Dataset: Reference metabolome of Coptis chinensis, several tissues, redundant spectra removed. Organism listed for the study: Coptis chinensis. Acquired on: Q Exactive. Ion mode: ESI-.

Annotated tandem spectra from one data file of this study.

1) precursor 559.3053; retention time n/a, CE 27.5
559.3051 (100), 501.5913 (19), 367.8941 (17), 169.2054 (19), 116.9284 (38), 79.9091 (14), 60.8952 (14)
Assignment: Not annotated.

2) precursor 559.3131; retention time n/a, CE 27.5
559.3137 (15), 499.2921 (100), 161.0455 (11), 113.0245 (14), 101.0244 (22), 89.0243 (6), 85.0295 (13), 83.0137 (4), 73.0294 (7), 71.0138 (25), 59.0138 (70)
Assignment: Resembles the [M+CH3COO]- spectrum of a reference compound (CC(=O)OC(COC1OC(CO)C(O)C(O)C1O)C1(C)C=C2CCC3C(C)(C)C(O)CCC3(C)C2CC1, m/z 585.3280); the precursor differs by -C2H2. Ion C28H47O11-, neutral C26H44O9. The link is tentative.
Annotated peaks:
- 559.3137 C28H47O11- (precursor)
- 499.2921 C26H43O9- (loss of C2H4O2)
- 161.0455 C6H9O5-
- 113.0245 C5H5O3-
- 101.0244 C4H5O3-
- 89.0243 C3H5O3-
- 85.0295 C4H5O2-
- 83.0137 C4H3O2-
- 73.0294 C3H5O2-
- 71.0138 C3H3O2-
- 59.0138 C2H3O2-

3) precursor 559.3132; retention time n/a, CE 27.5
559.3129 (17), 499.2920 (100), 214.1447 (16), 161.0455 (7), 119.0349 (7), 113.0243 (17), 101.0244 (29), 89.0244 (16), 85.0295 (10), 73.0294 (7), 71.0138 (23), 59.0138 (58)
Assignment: Ion formula C28H47O11-; adduct and structure open. Class: Prenol lipids.
Annotated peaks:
- 559.3129 C28H47O11- (precursor)
- 499.2920 C26H43O9- (loss of C2H4O2)
- 161.0455 C6H9O5-
- 119.0349 C4H7O4-
- 113.0243 C5H5O3-
- 101.0244 C4H5O3-
- 89.0244 C3H5O3-
- 85.0295 C4H5O2-
- 73.0294 C3H5O2-
- 71.0138 C3H3O2-
- 59.0138 C2H3O2-

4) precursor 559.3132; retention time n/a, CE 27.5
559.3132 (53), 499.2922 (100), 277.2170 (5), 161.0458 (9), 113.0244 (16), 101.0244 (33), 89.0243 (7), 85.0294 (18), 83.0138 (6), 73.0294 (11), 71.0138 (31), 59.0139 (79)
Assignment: Ion formula C28H47O11-; adduct and structure open.
Annotated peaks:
- 559.3132 C28H47O11- (precursor)
- 499.2922 C26H43O9- (loss of C2H4O2)
- 277.2170 C18H29O2-
- 161.0458 C6H9O5-
- 113.0244 C5H5O3-
- 101.0244 C4H5O3-
- 89.0243 C3H5O3-
- 85.0294 C4H5O2-
- 83.0138 C4H3O2-
- 73.0294 C3H5O2-
- 71.0138 C3H3O2-
- 59.0139 C2H3O2-

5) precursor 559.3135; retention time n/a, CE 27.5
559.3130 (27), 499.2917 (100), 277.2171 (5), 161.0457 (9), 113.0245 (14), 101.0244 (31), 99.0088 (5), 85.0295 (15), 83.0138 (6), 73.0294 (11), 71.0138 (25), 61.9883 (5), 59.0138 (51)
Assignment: Level 3: related to the [M+CH3COO]- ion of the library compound, CC(=O)OC(COC1OC(CO)C(O)C(O)C1O)C1(C)C=C2CCC3C(C)(C)C(O)CCC3(C)C2CC1, with -C2H2 (-26.0157 Da). That gives C26H44O9 ([M+CH3COO]-). The formula is firmer than the structure.
Annotated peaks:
- 559.3130 C28H47O11- (precursor)
- 499.2917 C26H43O9- (loss of C2H4O2)
- 161.0457 C6H9O5-
- 113.0245 C5H5O3-
- 101.0244 C4H5O3-
- 99.0088 C4H3O3-
- 85.0295 C4H5O2-
- 83.0138 C4H3O2-
- 73.0294 C3H5O2-
- 71.0138 C3H3O2-
- 59.0138 C2H3O2-

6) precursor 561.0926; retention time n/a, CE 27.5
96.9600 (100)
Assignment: Not annotated.

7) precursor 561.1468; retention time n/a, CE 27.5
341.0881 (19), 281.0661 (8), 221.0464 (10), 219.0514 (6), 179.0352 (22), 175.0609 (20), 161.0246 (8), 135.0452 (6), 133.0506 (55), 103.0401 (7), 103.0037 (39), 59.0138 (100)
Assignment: Best formula C23H30O16 as [M-H]-; not identified further.
Annotated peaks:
- 341.0881 C15H17O9-
- 281.0661 C13H13O7-
- 221.0464 C11H9O5-
- 219.0514 C8H11O7-
- 179.0352 C9H7O4-
- 175.0609 C7H11O5-
- 161.0246 C9H5O3-
- 135.0452 C8H7O2-
- 133.0506 C5H9O4-
- 103.0401 C4H7O3-
- 103.0037 C3H3O4-
- 59.0138 C2H3O2-

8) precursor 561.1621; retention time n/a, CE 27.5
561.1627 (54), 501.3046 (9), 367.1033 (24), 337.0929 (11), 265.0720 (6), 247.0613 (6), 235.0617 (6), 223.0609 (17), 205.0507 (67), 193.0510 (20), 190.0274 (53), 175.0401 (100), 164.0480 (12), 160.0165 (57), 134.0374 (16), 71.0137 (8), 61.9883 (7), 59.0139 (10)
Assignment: Ion C27H29O13-, likely [M-H]- of C27H30O13; structure open.
Annotated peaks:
- 561.1627 C27H29O13- (precursor)
- 367.1033 C17H19O9-
- 337.0929 C16H17O8-
- 265.0720 C13H13O6-
- 247.0613 C13H11O5-
- 235.0617 C12H11O5-
- 223.0609 C11H11O5-
- 205.0507 C11H9O4-
- 193.0510 C10H9O4-
- 190.0274 C10H6O4-•
- 175.0401 C10H7O3-
- 164.0480 C9H8O3-•
- 134.0374 C8H6O2-•
- 71.0137 C3H3O2-
- 59.0139 C2H3O2-

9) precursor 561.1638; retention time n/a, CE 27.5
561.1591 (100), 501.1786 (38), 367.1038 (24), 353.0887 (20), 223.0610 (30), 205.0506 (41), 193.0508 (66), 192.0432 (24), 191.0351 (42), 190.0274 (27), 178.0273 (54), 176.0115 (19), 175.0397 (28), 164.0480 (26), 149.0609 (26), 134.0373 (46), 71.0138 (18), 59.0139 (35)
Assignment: Ion C27H29O13-, likely [M-H]- of C27H30O13; structure open.
Annotated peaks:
- 561.1591 C27H29O13- (precursor)
- 367.1038 C17H19O9-
- 353.0887 C16H17O9-
- 223.0610 C11H11O5-
- 205.0506 C11H9O4-
- 193.0508 C10H9O4-
- 192.0432 C10H8O4-•
- 191.0351 C10H7O4-
- 190.0274 C10H6O4-•
- 178.0273 C9H6O4-•
- 175.0397 C10H7O3-
- 164.0480 C9H8O3-•
- 149.0609 C9H9O2-
- 134.0373 C8H6O2-•
- 71.0138 C3H3O2-
- 59.0139 C2H3O2-

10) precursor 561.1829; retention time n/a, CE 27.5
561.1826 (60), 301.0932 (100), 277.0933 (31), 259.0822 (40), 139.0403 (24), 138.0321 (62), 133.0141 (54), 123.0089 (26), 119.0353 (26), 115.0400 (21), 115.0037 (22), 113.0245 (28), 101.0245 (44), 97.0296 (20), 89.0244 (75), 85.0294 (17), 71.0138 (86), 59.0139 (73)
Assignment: Tentative composition C24H33O15-.
Annotated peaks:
- 561.1826 C24H33O15- (precursor)
- 301.0932 C13H17O8-
- 277.0933 C11H17O8-
- 259.0822 C11H15O7-
- 139.0403 C7H7O3-
- 138.0321 C7H6O3-•
- 133.0141 C4H5O5-
- 119.0353 C4H7O4-
- 115.0400 C5H7O3-
- 115.0037 C4H3O4-
- 113.0245 C5H5O3-
- 101.0245 C4H5O3-
- 97.0296 C5H5O2-
- 89.0244 C3H5O3-
- 85.0294 C4H5O2-
- 71.0138 C3H3O2-
- 59.0139 C2H3O2-

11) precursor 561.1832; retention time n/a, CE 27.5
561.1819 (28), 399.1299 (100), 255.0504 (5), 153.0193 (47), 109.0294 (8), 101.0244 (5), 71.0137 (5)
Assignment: Tentative composition C24H33O15-.
Annotated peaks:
- 561.1819 C24H33O15- (precursor)
- 399.1299 C18H23O10-
- 255.0504 C11H11O7-
- 153.0193 C7H5O4-
- 109.0294 C6H5O2-
- 101.0244 C4H5O3-
- 71.0137 C3H3O2-

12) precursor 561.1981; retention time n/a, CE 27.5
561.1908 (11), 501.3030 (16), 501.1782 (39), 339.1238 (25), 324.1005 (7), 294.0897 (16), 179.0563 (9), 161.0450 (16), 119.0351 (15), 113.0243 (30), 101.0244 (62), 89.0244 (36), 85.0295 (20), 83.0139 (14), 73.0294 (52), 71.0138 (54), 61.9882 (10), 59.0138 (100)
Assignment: Ion formula C28H33O12-; adduct and structure open.
Annotated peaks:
- 501.1782 C26H29O10- (loss of C2H4O2)
- 339.1238 C20H19O5-
- 294.0897 C18H14O4-•
- 179.0563 C6H11O6-
- 161.0450 C6H9O5-
- 119.0351 C4H7O4-
- 113.0243 C5H5O3-
- 101.0244 C4H5O3-
- 89.0244 C3H5O3-
- 85.0295 C4H5O2-
- 83.0139 C4H3O2-
- 73.0294 C3H5O2-
- 71.0138 C3H3O2-
- 59.0138 C2H3O2-
